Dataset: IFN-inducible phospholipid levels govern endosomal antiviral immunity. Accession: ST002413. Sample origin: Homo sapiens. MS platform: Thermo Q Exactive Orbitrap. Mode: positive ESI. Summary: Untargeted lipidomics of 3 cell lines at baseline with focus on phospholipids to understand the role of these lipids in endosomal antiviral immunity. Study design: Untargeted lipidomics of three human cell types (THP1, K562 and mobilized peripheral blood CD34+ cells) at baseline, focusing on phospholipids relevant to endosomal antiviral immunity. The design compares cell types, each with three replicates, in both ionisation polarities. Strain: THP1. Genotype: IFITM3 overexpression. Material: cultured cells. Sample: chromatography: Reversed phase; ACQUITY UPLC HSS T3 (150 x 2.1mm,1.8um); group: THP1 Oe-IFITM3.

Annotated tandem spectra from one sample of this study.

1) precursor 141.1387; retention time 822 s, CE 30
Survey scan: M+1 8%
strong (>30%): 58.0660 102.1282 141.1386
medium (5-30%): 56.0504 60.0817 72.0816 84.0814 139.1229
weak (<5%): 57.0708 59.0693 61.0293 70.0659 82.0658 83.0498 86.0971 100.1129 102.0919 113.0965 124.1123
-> Likely formula C8H16N2 ([M+H]+, ion C8H17N2+).
Peak formulas, by exact mass: 141.1386: C8H17N2+ (precursor); 124.1123: C8H14N+; 102.1282: C6H16N+; 86.0971: C5H12N+; 84.0814: C5H10N+; 72.0816: C4H10N+; 70.0659: C4H8N+; 60.0817: C3H10N+; 58.0660: C3H8N+; 57.0708: C4H9+; 56.0504: C3H6N+

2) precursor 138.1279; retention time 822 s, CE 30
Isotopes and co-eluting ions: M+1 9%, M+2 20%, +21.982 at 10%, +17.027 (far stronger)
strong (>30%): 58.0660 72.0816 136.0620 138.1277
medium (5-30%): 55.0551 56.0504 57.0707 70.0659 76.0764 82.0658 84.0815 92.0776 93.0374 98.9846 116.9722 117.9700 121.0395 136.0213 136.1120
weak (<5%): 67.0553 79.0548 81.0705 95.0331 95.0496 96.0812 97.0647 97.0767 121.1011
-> Ion formula C9H16N+; adduct and structure open.
Peak formulas, by exact mass: 138.1277: C9H16N+ (precursor); 121.1011: C9H13+; 84.0815: C5H10N+; 82.0658: C5H8N+; 81.0705: C6H9+; 72.0816: C4H10N+; 70.0659: C4H8N+; 58.0660: C3H8N+; 57.0707: C4H9+; 56.0504: C3H6N+; 55.0551: C4H7+

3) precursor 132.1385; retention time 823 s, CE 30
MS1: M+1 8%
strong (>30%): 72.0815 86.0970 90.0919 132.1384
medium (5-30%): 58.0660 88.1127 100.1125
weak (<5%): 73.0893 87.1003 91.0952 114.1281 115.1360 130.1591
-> Ion formula C7H18NO+; adduct and structure open. Class: Organonitrogen compounds.
Peak formulas, by exact mass: 132.1384: C7H18NO+ (precursor); 114.1281: C7H16N+; 100.1125: C6H14N+; 90.0919: C4H12NO+; 88.1127: C5H14N+; 86.0970: C5H12N+; 72.0815: C4H10N+; 58.0660: C3H8N+

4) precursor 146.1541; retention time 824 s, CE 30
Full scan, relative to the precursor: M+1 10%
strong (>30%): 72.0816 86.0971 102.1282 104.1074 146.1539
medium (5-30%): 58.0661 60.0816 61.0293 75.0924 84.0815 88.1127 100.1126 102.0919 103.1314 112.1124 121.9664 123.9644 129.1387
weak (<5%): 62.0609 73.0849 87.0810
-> Ion formula C8H20NO+; adduct and structure open. Class: Organonitrogen compounds.
Peak formulas, by exact mass: 146.1539: C8H20NO+ (precursor); 112.1124: C7H14N+; 104.1074: C5H14NO+; 102.1282: C6H16N+; 102.0919: C5H12NO+; 100.1126: C6H14N+; 88.1127: C5H14N+; 86.0971: C5H12N+; 84.0815: C5H10N+; 72.0816: C4H10N+; 60.0816: C3H10N+; 58.0661: C3H8N+

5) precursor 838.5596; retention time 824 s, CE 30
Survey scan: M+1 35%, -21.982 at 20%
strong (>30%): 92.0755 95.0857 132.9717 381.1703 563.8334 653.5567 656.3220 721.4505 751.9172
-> PS 40:5, C46H80NO10P, [M+H]+; phosphatidylserine by its class-specific fragments.
Peak formulas, by exact mass: 95.0857: C7H11+
